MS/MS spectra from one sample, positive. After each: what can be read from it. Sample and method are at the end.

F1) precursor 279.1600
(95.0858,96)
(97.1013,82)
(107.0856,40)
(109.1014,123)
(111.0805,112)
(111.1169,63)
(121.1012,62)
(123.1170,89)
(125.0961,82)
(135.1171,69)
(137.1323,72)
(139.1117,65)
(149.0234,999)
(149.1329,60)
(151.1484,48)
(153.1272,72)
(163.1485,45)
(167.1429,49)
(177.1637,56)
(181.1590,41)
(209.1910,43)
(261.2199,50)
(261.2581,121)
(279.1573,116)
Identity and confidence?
Likely formula C16H22O4 ([M+H]+, ion C16H23O4+). Likely class: Benzene and substituted derivatives. (p = 0.99). RT = 25.7 min.
Candidates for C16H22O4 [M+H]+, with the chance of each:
- Dibutyl phthalate, CCCCOC(=O)c1ccccc1C(=O)OCCCC 15%
- Diisobutyl phthalate, CC(C)COC(=O)c1ccccc1C(=O)OCC(C)C 9%
- MEHP, CCCCC(CC)COC(=O)c1ccccc1C(=O)O 5%
- other 71%

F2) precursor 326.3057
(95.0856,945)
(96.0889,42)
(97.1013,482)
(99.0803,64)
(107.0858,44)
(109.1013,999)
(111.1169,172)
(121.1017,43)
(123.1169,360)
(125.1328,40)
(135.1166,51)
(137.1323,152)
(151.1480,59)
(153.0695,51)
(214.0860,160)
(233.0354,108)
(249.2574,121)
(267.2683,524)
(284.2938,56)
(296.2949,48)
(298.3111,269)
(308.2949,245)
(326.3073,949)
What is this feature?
Likely formula C20H39NO2 ([M+H]+, ion C20H40NO2+). (p = 0.95). RT = 25.8 min.
Candidates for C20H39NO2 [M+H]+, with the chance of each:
- N-(2-oxoethyl)octadecanamide, CCCCCCCCCCCCCCCCCC(=O)NCC=O 24%
- other 76%

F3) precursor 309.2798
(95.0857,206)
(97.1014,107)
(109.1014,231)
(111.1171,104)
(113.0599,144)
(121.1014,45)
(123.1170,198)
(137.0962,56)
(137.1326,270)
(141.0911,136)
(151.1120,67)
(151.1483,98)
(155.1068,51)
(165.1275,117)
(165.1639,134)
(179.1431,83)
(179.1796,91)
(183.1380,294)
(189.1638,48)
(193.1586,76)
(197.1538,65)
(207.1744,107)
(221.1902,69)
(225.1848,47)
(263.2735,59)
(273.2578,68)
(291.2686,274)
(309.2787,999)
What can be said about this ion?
The ion is C20H37O2+. (p = 1.00). RT = 25.9 min

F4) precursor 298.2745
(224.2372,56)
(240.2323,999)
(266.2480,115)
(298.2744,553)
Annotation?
Likely formula C18H35NO2 ([M+H]+, ion C18H36NO2+). (p = 0.71). RT = 26.0 min

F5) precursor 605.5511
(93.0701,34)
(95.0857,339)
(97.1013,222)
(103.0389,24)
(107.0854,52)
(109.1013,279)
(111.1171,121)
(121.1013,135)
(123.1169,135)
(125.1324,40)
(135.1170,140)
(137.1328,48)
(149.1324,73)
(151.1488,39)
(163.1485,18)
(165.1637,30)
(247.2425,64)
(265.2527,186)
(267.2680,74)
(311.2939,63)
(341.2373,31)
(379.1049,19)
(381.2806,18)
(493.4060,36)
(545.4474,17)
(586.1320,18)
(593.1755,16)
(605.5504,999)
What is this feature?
Likely formula C39H74O5 ([M+H-H2O]+, ion C39H73O4+). Likely class: Glycerolipids. (p = 0.93). RT = 26.2 min

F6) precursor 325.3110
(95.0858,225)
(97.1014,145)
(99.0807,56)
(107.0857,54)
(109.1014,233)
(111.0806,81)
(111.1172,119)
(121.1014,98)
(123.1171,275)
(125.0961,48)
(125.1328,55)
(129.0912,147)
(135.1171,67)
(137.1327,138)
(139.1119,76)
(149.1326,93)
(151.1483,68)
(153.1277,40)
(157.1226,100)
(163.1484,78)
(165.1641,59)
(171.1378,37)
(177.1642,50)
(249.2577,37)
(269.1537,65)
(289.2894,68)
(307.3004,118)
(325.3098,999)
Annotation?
Likely formula C21H40O2 ([M+H]+, ion C21H41O2+). (p = 0.91). RT = 26.5 min

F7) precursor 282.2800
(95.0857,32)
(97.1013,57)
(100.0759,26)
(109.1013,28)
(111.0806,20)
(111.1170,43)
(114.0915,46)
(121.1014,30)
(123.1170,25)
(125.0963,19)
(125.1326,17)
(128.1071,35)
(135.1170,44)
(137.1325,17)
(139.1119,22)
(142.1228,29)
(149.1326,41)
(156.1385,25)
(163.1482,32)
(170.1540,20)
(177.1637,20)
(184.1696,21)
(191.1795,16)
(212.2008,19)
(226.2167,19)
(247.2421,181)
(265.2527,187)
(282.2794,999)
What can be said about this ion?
C18H35NO, seen as [M+H]+: FA 18:1 amide. (fatty acid amide). RT = 26.8 min

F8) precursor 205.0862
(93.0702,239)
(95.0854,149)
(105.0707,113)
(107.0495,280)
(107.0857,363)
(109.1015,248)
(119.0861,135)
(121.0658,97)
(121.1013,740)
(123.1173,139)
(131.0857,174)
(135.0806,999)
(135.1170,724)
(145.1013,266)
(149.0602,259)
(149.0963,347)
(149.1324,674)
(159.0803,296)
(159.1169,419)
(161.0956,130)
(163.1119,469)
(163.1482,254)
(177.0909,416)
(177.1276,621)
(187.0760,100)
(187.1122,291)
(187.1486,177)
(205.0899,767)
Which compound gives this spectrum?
The ion is C12H13O3+. (p = 0.94). RT = 27.1 min

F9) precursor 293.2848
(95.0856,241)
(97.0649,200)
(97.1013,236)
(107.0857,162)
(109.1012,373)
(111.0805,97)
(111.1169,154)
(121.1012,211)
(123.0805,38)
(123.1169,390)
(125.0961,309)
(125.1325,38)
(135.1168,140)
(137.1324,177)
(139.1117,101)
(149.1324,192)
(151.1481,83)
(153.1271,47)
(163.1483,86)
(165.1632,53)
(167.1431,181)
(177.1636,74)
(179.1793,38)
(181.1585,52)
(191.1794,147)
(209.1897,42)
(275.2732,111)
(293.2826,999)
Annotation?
The ion is C20H37O+. (p = 1.00). RT = 27.4 min

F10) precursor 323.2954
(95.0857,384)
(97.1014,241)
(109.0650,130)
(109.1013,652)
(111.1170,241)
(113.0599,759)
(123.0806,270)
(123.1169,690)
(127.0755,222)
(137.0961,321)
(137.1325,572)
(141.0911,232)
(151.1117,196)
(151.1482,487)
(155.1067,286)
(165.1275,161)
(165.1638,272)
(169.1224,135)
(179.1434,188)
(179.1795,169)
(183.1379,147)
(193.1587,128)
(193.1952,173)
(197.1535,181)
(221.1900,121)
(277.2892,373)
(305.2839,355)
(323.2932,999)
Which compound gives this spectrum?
Likely formula C21H38O2 ([M+H]+, ion C21H39O2+). (p = 0.81). RT = 27.4 min

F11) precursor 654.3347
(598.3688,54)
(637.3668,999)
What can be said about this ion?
No annotation. RT = 27.5 min

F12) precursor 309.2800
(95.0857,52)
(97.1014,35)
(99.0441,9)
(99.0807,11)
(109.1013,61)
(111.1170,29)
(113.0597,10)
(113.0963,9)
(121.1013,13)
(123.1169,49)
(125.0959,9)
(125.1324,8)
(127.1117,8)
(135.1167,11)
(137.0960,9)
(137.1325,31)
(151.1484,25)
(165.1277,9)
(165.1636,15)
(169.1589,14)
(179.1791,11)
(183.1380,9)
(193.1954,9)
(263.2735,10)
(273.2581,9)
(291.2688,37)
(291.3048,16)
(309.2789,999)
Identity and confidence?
The ion is C20H37O2+. (p = 1.00). RT = 27.5 min

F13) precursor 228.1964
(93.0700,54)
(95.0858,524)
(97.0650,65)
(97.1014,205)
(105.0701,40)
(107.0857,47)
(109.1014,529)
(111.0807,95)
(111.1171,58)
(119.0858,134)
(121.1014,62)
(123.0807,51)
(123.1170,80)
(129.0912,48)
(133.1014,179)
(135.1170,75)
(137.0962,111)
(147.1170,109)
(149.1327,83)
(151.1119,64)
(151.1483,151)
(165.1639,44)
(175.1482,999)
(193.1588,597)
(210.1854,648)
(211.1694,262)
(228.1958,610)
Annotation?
The ion is C13H26NO2+. (p = 1.00). RT = 28.0 min

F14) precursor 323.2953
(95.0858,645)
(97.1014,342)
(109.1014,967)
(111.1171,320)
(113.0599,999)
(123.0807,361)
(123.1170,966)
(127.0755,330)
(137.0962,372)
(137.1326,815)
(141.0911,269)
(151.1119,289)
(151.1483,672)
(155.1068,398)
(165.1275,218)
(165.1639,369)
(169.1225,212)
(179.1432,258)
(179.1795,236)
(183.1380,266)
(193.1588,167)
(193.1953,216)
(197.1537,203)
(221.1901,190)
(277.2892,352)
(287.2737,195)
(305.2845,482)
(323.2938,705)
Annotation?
Likely formula C21H38O2 ([M+H]+, ion C21H39O2+). (p = 0.81). RT = 28.3 min

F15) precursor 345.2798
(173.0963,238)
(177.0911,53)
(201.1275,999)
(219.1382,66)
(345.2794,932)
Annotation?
The ion is C23H37O2+. (p = 0.97). RT = 28.5 min

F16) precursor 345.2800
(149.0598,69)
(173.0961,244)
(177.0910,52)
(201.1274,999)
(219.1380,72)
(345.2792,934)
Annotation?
The ion is C23H37O2+. (p = 0.97). RT = 29.5 min

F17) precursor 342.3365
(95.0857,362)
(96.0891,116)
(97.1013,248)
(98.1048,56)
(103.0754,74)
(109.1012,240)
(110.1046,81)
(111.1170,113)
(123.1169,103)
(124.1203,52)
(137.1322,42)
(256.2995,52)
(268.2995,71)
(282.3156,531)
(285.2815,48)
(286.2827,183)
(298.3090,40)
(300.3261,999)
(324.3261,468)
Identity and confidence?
Likely formula C21H43NO2 ([M+H]+, ion C21H44NO2+). (p = 0.91). RT = 30.0 min

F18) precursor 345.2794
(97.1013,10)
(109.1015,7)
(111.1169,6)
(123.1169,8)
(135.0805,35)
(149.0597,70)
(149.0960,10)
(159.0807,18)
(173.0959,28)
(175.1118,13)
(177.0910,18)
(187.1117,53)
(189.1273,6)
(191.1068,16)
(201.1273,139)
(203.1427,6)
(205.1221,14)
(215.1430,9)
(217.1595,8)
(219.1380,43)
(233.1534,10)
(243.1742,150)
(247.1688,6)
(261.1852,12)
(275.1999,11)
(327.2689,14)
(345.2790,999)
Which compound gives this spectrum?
The ion is C23H37O2+. (p = 0.93). RT = 30.7 min

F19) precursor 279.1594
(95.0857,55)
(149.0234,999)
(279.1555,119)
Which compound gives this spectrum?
Formula C16H22O4, ion [M+H]+. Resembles Dibutyl phthalate (CCCCOC(=O)c1ccccc1C(=O)OCCCC) but not peak for peak; possibly an isomer. RT = 32.0 min

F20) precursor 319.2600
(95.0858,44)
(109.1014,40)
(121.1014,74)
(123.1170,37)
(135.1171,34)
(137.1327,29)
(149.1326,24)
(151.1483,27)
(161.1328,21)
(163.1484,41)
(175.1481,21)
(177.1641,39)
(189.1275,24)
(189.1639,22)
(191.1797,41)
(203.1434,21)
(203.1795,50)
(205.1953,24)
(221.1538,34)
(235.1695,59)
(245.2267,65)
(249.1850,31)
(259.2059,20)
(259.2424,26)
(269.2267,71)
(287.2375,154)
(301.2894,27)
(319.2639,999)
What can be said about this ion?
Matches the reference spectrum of FA 20:4 methyl ester: C21H34O2, ion [M+H]+. RT = 32.2 min

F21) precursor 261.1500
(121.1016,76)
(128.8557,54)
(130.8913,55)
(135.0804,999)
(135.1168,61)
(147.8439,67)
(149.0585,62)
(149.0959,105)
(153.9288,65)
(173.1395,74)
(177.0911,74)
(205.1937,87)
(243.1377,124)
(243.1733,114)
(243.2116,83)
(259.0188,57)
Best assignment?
The ion is C16H21O3+. (p = 0.99). RT = 32.3 min

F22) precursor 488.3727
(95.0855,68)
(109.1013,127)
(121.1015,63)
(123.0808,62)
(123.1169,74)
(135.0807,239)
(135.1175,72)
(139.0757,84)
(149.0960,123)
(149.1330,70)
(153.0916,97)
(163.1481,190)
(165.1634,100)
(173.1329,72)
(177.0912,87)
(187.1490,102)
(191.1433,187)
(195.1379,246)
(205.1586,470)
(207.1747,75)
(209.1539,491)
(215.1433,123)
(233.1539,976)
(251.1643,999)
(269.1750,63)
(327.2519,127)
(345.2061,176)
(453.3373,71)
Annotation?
Likely formula C30H46O4 ([M+NH4]+, ion C30H50NO4+). (p = 0.97). RT = 32.7 min

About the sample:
Species: Homo sapiens
Mass spectrometer: LTQ Orbitrap Velos
Run details: treatment: icMERS-CoV infection; method: lipidomics LC-MS/MS, HSST3 column, positive mode; material: primary lung fibroblasts; time: 12 h
Project: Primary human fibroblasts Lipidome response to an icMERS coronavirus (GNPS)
